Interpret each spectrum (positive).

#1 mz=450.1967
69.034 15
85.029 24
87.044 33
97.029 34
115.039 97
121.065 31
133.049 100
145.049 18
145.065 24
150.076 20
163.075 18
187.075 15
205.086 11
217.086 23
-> Ion formula C19H32NO11+; adduct and structure open. Confidence 1.00. It comes off at 3.3 min.
Annotated peaks: 69.034 C4H5O+ | 85.029 C4H5O2+ | 87.044 C4H7O2+ | 97.029 C5H5O2+ | 115.039 C5H7O3+ | 121.065 C8H9O+ | 133.049 C5H9O4+ | 145.049 C6H9O4+ | 145.065 C10H9O+ | 150.076 C5H12NO4+ | 163.075 C10H11O2+ | 187.075 C12H11O2+ | 205.086 C12H13O3+ | 217.086 C13H13O3+

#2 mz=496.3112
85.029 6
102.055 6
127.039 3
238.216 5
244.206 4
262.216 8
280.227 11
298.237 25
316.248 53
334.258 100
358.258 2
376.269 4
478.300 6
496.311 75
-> Ion formula C23H46NO10+; adduct and structure open. Confidence 1.00. It comes off at 3.5 min.
Annotated peaks: 85.029 C4H5O2+ | 102.055 C4H8NO2+ | 238.216 C15H28NO+ | 244.206 C17H26N+ | 262.216 C17H28NO+ | 298.237 C17H32NO3+ | 316.248 C17H34NO4+ | 334.258 C17H36NO5+ | 376.269 C19H38NO6+ | 478.300 C23H44NO9+ | 496.311 precursor

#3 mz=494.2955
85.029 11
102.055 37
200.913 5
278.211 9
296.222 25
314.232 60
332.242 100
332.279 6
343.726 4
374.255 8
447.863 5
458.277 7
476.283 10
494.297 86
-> Ion formula C23H44NO10+; adduct and structure open. Confidence 0.97. It comes off at 3.4 min.
Annotated peaks: 85.029 C4H5O2+ | 102.055 C4H8NO2+ | 296.222 C17H30NO3+ | 314.232 C17H32NO4+ | 332.242 C17H34NO5+ | 332.279 C18H38NO4+ | 374.255 C19H36NO6+ | 476.283 C23H42NO9+ | 494.297 precursor

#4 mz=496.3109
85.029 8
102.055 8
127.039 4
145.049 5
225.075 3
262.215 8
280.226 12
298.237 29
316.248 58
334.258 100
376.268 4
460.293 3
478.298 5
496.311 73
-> Ion formula C23H46NO10+; adduct and structure open. Confidence 1.00. It comes off at 3.5 min.
Annotated peaks: 85.029 C4H5O2+ | 102.055 C4H8NO2+ | 145.049 C6H9O4+ | 262.215 C17H28NO+ | 298.237 C17H32NO3+ | 316.248 C17H34NO4+ | 334.258 C17H36NO5+ | 376.268 C19H38NO6+ | 496.311 precursor

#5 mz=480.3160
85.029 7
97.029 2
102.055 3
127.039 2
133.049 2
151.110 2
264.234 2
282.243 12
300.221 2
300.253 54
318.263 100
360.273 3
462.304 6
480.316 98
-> Likely formula C23H45NO9 ([M+H]+, ion C23H46NO9+). Confidence 0.89. It comes off at 3.5 min.
Annotated peaks: 85.029 C4H5O2+ | 282.243 C17H32NO2+ | 300.253 C17H34NO3+ | 318.263 C17H36NO4+ | 480.316 precursor

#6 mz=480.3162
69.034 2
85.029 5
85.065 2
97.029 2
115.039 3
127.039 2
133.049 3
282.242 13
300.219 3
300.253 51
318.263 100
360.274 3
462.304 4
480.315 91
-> Likely formula C23H45NO9 ([M+H]+, ion C23H46NO9+). Class: Fatty Acyls. Confidence 0.88. It comes off at 3.6 min.
Annotated peaks: 85.029 C4H5O2+ | 282.242 C17H32NO2+ | 300.253 C17H34NO3+ | 318.263 C17H36NO4+ | 480.315 precursor

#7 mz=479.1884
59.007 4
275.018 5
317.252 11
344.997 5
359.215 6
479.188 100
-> No confident match or formula. It comes off at 3.4 min.

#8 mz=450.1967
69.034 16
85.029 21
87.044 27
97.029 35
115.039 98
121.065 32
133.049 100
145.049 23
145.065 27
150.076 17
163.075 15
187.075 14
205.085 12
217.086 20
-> [M+NH4]+ of C19H28O11: osmanthuside H, OCC1(O)COC(OCC2OC(OCCc3ccc(O)cc3)C(O)C(O)C2O)C1O, or an isomer much like it. Class: Phenols. Confidence 0.92. It comes off at 3.3 min.
Annotated peaks: 69.034 C4H5O+ | 85.029 C4H5O2+ | 87.044 C4H7O2+ | 97.029 C5H5O2+ | 115.039 C5H7O3+ | 121.065 C8H9O+ | 133.049 C5H9O4+ | 145.049 C6H9O4+ | 145.065 C10H9O+ | 150.076 C5H12NO4+ | 163.075 C10H11O2+ | 187.075 C12H11O2+ | 205.085 C12H13O3+ | 217.086 C13H13O3+

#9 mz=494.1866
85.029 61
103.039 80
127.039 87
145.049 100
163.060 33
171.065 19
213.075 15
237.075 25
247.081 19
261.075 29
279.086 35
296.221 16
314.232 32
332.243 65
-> Ion formula C20H32NO13+; adduct and structure open. Confidence 0.99. It comes off at 3.5 min.
Annotated peaks: 85.029 C4H5O2+ | 103.039 C4H7O3+ | 145.049 C6H9O4+ | 163.060 C6H11O5+ | 171.065 C8H11O4+ | 213.075 C10H13O5+ | 237.075 C12H13O5+ | 247.081 C10H15O7+ | 261.075 C14H13O5+

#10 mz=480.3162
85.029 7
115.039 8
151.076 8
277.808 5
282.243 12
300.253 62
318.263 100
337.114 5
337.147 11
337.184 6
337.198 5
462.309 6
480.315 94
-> Likely formula C23H45NO9 ([M+H]+, ion C23H46NO9+). Class: Fatty Acyls. Confidence 0.86. It comes off at 3.3 min.
Annotated peaks: 85.029 C4H5O2+ | 115.039 C5H7O3+ | 151.076 C9H11O2+ | 282.243 C17H32NO2+ | 300.253 C17H34NO3+ | 318.263 C17H36NO4+ | 480.315 precursor

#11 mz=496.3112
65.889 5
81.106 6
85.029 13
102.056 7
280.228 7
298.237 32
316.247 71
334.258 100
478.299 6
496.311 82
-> Ion formula C23H46NO10+; adduct and structure open. Confidence 1.00. It comes off at 3.4 min.
Annotated peaks: 85.029 C4H5O2+ | 102.056 C4H8NO2+ | 298.237 C17H32NO3+ | 316.247 C17H34NO4+ | 334.258 C17H36NO5+ | 478.299 C23H44NO9+ | 496.311 precursor

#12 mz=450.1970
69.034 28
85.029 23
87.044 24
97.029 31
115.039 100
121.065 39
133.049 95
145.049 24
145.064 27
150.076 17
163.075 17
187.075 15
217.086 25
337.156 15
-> [M+NH4]+ of C19H28O11: osmanthuside H, OCC1(O)COC(OCC2OC(OCCc3ccc(O)cc3)C(O)C(O)C2O)C1O, or an isomer much like it. Class: Phenols. Confidence 0.92. It comes off at 3.3 min.
Annotated peaks: 69.034 C4H5O+ | 85.029 C4H5O2+ | 87.044 C4H7O2+ | 97.029 C5H5O2+ | 115.039 C5H7O3+ | 121.065 C8H9O+ | 133.049 C5H9O4+ | 145.049 C6H9O4+ | 145.064 C10H9O+ | 150.076 C5H12NO4+ | 163.075 C10H11O2+ | 187.075 C12H11O2+ | 217.086 C13H13O3+

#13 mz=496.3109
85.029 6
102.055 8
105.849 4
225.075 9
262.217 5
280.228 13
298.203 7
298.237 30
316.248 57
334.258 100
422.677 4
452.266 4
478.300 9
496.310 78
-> Likely formula C23H45NO10 ([M+H]+, ion C23H46NO10+). Confidence 0.96. It comes off at 3.5 min.
Annotated peaks: 85.029 C4H5O2+ | 102.055 C4H8NO2+ | 225.075 C11H13O5+ | 262.217 C17H28NO+ | 298.237 C17H32NO3+ | 316.248 C17H34NO4+ | 334.258 C17H36NO5+ | 478.300 C23H44NO9+ | 496.310 precursor

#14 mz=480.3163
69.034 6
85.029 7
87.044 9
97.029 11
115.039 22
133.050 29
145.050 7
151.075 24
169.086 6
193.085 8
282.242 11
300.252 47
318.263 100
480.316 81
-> Ion formula probably C23H46NO9+. Confidence 0.51. It comes off at 3.4 min.
Annotated peaks: 69.034 C4H5O+ | 85.029 C4H5O2+ | 87.044 C4H7O2+ | 97.029 C5H5O2+ | 115.039 C5H7O3+ | 133.050 C5H9O4+ | 145.050 C6H9O4+ | 151.075 C9H11O2+ | 169.086 C9H13O3+ | 193.085 C11H13O3+ | 282.242 C17H32NO2+ | 300.252 C17H34NO3+ | 318.263 C17H36NO4+ | 480.316 precursor

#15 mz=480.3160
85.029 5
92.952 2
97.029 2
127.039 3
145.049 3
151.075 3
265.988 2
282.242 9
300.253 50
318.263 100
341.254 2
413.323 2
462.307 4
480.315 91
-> Likely formula C23H45NO9 ([M+H]+, ion C23H46NO9+). Confidence 0.88. It comes off at 3.6 min.
Annotated peaks: 85.029 C4H5O2+ | 282.242 C17H32NO2+ | 300.253 C17H34NO3+ | 318.263 C17H36NO4+ | 462.307 C23H44NO8+ | 480.315 precursor

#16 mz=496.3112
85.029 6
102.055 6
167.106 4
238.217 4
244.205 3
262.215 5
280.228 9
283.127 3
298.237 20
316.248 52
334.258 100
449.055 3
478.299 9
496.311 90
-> Ion formula C23H46NO10+; adduct and structure open. Confidence 1.00. It comes off at 3.4 min.
Annotated peaks: 85.029 C4H5O2+ | 102.055 C4H8NO2+ | 238.217 C15H28NO+ | 298.237 C17H32NO3+ | 316.248 C17H34NO4+ | 334.258 C17H36NO5+ | 478.299 C23H44NO9+ | 496.311 precursor

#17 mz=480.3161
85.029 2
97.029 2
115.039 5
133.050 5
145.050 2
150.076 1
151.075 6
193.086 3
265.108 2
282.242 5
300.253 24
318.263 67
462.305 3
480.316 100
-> Likely formula C23H45NO9 ([M+H]+, ion C23H46NO9+). Class: Fatty Acyls. Confidence 0.86. It comes off at 3.5 min.
Annotated peaks: 115.039 C5H7O3+ | 133.050 C5H9O4+ | 151.075 C9H11O2+ | 282.242 C17H32NO2+ | 300.253 C17H34NO3+ | 318.263 C17H36NO4+ | 462.305 C23H44NO8+ | 480.316 precursor

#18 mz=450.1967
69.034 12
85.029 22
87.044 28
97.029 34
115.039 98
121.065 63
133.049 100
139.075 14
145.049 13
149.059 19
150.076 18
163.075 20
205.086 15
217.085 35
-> [M+NH4]+ of C19H28O11: osmanthuside H, OCC1(O)COC(OCC2OC(OCCc3ccc(O)cc3)C(O)C(O)C2O)C1O, or an isomer much like it. Class: Phenols. Confidence 0.91. It comes off at 3.6 min.
Annotated peaks: 69.034 C4H5O+ | 85.029 C4H5O2+ | 87.044 C4H7O2+ | 97.029 C5H5O2+ | 115.039 C5H7O3+ | 121.065 C8H9O+ | 133.049 C5H9O4+ | 139.075 C8H11O2+ | 145.049 C6H9O4+ | 149.059 C9H9O2+ | 150.076 C5H12NO4+ | 163.075 C10H11O2+ | 205.086 C12H13O3+ | 217.085 C13H13O3+

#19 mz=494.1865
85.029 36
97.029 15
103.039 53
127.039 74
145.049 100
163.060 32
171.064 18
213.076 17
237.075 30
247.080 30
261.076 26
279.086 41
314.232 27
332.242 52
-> Ion formula C20H32NO13+; adduct and structure open. Confidence 0.99. It comes off at 3.5 min.
Annotated peaks: 85.029 C4H5O2+ | 97.029 C5H5O2+ | 103.039 C4H7O3+ | 145.049 C6H9O4+ | 163.060 C6H11O5+ | 171.064 C8H11O4+ | 213.076 C10H13O5+ | 237.075 C12H13O5+ | 247.080 C10H15O7+ | 261.076 C14H13O5+

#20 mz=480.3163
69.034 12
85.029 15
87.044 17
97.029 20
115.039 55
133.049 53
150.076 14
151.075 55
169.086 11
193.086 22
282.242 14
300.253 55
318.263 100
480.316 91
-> Ion formula probably C23H46NO9+. Confidence 0.63. It comes off at 3.5 min.
Annotated peaks: 69.034 C4H5O+ | 85.029 C4H5O2+ | 87.044 C4H7O2+ | 97.029 C5H5O2+ | 115.039 C5H7O3+ | 133.049 C5H9O4+ | 150.076 C5H12NO4+ | 151.075 C9H11O2+ | 169.086 C9H13O3+ | 193.086 C11H13O3+ | 282.242 C17H32NO2+ | 300.253 C17H34NO3+ | 318.263 C17H36NO4+ | 480.316 precursor

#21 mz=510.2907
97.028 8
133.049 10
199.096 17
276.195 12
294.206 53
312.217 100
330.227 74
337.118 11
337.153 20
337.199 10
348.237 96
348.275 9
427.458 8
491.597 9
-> Ion formula C23H44NO11+; adduct and structure open. Confidence 0.99. It comes off at 3.4 min.
Annotated peaks: 97.028 C5H5O2+ | 133.049 C5H9O4+ | 199.096 C10H15O4+ | 276.195 C17H26NO2+ | 312.217 C17H30NO4+ | 330.227 C17H32NO5+ | 348.237 C17H34NO6+ | 348.275 C18H38NO5+

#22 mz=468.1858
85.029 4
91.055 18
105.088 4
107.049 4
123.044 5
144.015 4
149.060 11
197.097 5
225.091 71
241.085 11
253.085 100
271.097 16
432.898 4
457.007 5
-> Likely formula C22H26O10 ([M+NH4]+, ion C22H30NO10+). Confidence 0.99. It comes off at 3.3 min.
Annotated peaks: 91.055 C7H7+ | 107.049 C7H7O+ | 123.044 C7H7O2+ | 149.060 C9H9O2+ | 197.097 C14H13O+ | 225.091 C15H13O2+ | 241.085 C15H13O3+ | 253.085 C16H13O3+ | 271.097 C16H15O4+

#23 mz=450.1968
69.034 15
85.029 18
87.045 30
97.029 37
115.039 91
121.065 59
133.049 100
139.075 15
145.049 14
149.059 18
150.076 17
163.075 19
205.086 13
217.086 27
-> C19H28O11, seen as [M+NH4]+. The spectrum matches osmanthuside H, OCC1(O)COC(OCC2OC(OCCc3ccc(O)cc3)C(O)C(O)C2O)C1O (MSI level 2). Alternative with the same formula: Darendoside A (OCC1OC(OCCc2ccc(O)cc2)C(OC2OCC(O)(CO)C2O)C(O)C1O). It comes off at 3.6 min.
Annotated peaks: 69.034 C4H5O+ | 85.029 C4H5O2+ | 87.045 C4H7O2+ | 97.029 C5H5O2+ | 115.039 C5H7O3+ | 121.065 C8H9O+ | 133.049 C5H9O4+ | 145.049 C6H9O4+ | 150.076 C5H12NO4+ | 163.075 C10H11O2+ | 205.086 C12H13O3+ | 217.086 C13H13O3+

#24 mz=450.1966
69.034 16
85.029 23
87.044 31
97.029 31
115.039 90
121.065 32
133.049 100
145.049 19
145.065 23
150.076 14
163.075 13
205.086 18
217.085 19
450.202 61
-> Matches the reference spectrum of Darendoside A. Formula C19H28O11, ion [M+NH4]+, structure OCC1OC(OCCc2ccc(O)cc2)C(OC2OCC(O)(CO)C2O)C(O)C1O. The spectrum does not separate it from osmanthuside H (OCC1(O)COC(OCC2OC(OCCc3ccc(O)cc3)C(O)C(O)C2O)C1O). It comes off at 3.4 min.
Annotated peaks: 69.034 C4H5O+ | 85.029 C4H5O2+ | 87.044 C4H7O2+ | 97.029 C5H5O2+ | 115.039 C5H7O3+ | 121.065 C8H9O+ | 133.049 C5H9O4+ | 145.049 C6H9O4+ | 145.065 C10H9O+ | 150.076 C5H12NO4+ | 163.075 C10H11O2+ | 205.086 C12H13O3+ | 217.085 C13H13O3+ | 450.202 precursor

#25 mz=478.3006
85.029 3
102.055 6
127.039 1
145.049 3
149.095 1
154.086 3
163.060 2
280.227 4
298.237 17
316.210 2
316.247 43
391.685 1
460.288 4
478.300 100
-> Ion formula probably C23H44NO9+. Confidence 0.90. It comes off at 3.6 min.
Annotated peaks: 85.029 C4H5O2+ | 102.055 C4H8NO2+ | 145.049 C6H9O4+ | 154.086 C8H12NO2+ | 163.060 C6H11O5+ | 280.227 C17H30NO2+ | 298.237 C17H32NO3+ | 316.210 C16H30NO5+ | 316.247 C17H34NO4+ | 478.300 precursor

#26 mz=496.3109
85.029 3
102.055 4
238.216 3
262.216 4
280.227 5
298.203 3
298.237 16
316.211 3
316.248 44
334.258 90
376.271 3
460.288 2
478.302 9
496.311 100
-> Likely formula C23H45NO10 ([M+H]+, ion C23H46NO10+). Confidence 0.99. It comes off at 3.5 min.
Annotated peaks: 102.055 C4H8NO2+ | 262.216 C17H28NO+ | 298.237 C17H32NO3+ | 316.248 C17H34NO4+ | 334.258 C17H36NO5+ | 478.302 C23H44NO9+ | 496.311 precursor

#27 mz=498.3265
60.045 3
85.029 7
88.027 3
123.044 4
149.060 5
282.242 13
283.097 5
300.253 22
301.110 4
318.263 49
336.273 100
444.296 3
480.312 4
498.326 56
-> Likely formula C23H47NO10 ([M+H]+, ion C23H48NO10+). Class: Fatty Acyls. Confidence 0.96. It comes off at 3.6 min.
Annotated peaks: 85.029 C4H5O2+ | 123.044 C7H7O2+ | 149.060 C9H9O2+ | 300.253 C17H34NO3+ | 318.263 C17H36NO4+ | 336.273 C17H38NO5+ | 498.326 precursor

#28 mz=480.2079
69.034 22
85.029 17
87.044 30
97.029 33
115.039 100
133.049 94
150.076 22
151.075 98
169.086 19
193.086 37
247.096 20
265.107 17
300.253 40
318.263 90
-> Ion formula C20H34NO12+; adduct and structure open. Confidence 0.99. It comes off at 3.5 min.
Annotated peaks: 69.034 C4H5O+ | 85.029 C4H5O2+ | 87.044 C4H7O2+ | 97.029 C5H5O2+ | 115.039 C5H7O3+ | 133.049 C5H9O4+ | 150.076 C5H12NO4+ | 151.075 C9H11O2+ | 169.086 C9H13O3+ | 193.086 C11H13O3+ | 247.096 C14H15O4+

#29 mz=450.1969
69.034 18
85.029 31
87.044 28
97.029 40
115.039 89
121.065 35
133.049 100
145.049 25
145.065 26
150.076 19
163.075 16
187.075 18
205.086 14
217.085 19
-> [M+NH4]+ of C19H28O11: osmanthuside H, OCC1(O)COC(OCC2OC(OCCc3ccc(O)cc3)C(O)C(O)C2O)C1O, or an isomer much like it. Confidence 0.92. It comes off at 3.3 min.
Annotated peaks: 69.034 C4H5O+ | 85.029 C4H5O2+ | 87.044 C4H7O2+ | 97.029 C5H5O2+ | 115.039 C5H7O3+ | 121.065 C8H9O+ | 133.049 C5H9O4+ | 145.049 C6H9O4+ | 145.065 C10H9O+ | 150.076 C5H12NO4+ | 163.075 C10H11O2+ | 187.075 C12H11O2+ | 205.086 C12H13O3+ | 217.085 C13H13O3+

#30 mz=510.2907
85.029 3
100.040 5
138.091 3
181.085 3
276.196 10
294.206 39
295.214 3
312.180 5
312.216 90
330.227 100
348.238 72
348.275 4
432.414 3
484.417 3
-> Ion formula C23H44NO11+; adduct and structure open. Class: Fatty Acyls. Confidence 0.99. It comes off at 3.6 min.
Annotated peaks: 100.040 C4H6NO2+ | 276.196 C17H26NO2+ | 312.216 C17H30NO4+ | 330.227 C17H32NO5+ | 348.238 C17H34NO6+

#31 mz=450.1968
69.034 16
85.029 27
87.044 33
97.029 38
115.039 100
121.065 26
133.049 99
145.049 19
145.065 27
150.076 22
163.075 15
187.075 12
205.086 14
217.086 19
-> Ion formula C19H32NO11+; adduct and structure open. Confidence 1.00. It comes off at 3.4 min.
Annotated peaks: 69.034 C4H5O+ | 85.029 C4H5O2+ | 87.044 C4H7O2+ | 97.029 C5H5O2+ | 115.039 C5H7O3+ | 121.065 C8H9O+ | 133.049 C5H9O4+ | 145.049 C6H9O4+ | 145.065 C10H9O+ | 150.076 C5H12NO4+ | 163.075 C10H11O2+ | 187.075 C12H11O2+ | 205.086 C12H13O3+ | 217.086 C13H13O3+

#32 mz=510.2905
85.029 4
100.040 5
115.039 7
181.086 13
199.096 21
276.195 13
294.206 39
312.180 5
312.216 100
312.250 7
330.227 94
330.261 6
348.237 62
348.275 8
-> Ion formula C23H44NO11+; adduct and structure open. Class: Fatty Acyls. Confidence 0.99. It comes off at 3.5 min.
Annotated peaks: 100.040 C4H6NO2+ | 115.039 C5H7O3+ | 181.086 C10H13O3+ | 199.096 C10H15O4+ | 276.195 C17H26NO2+ | 312.216 C17H30NO4+ | 330.227 C17H32NO5+ | 348.237 C17H34NO6+ | 348.275 C18H38NO5+

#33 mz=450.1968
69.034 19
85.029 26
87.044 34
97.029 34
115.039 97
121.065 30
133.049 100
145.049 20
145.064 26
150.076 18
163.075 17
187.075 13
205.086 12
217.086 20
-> [M+NH4]+ of C19H28O11: osmanthuside H, OCC1(O)COC(OCC2OC(OCCc3ccc(O)cc3)C(O)C(O)C2O)C1O, or an isomer much like it. Confidence 0.92. It comes off at 3.3 min.
Annotated peaks: 69.034 C4H5O+ | 85.029 C4H5O2+ | 87.044 C4H7O2+ | 97.029 C5H5O2+ | 115.039 C5H7O3+ | 121.065 C8H9O+ | 133.049 C5H9O4+ | 145.049 C6H9O4+ | 145.064 C10H9O+ | 150.076 C5H12NO4+ | 163.075 C10H11O2+ | 187.075 C12H11O2+ | 205.086 C12H13O3+ | 217.086 C13H13O3+

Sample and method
Source: Ruscus aculeatus
MS platform: Orbitrap Fusion
Material: stem
Setting: botanical garden, adult live plants
Title: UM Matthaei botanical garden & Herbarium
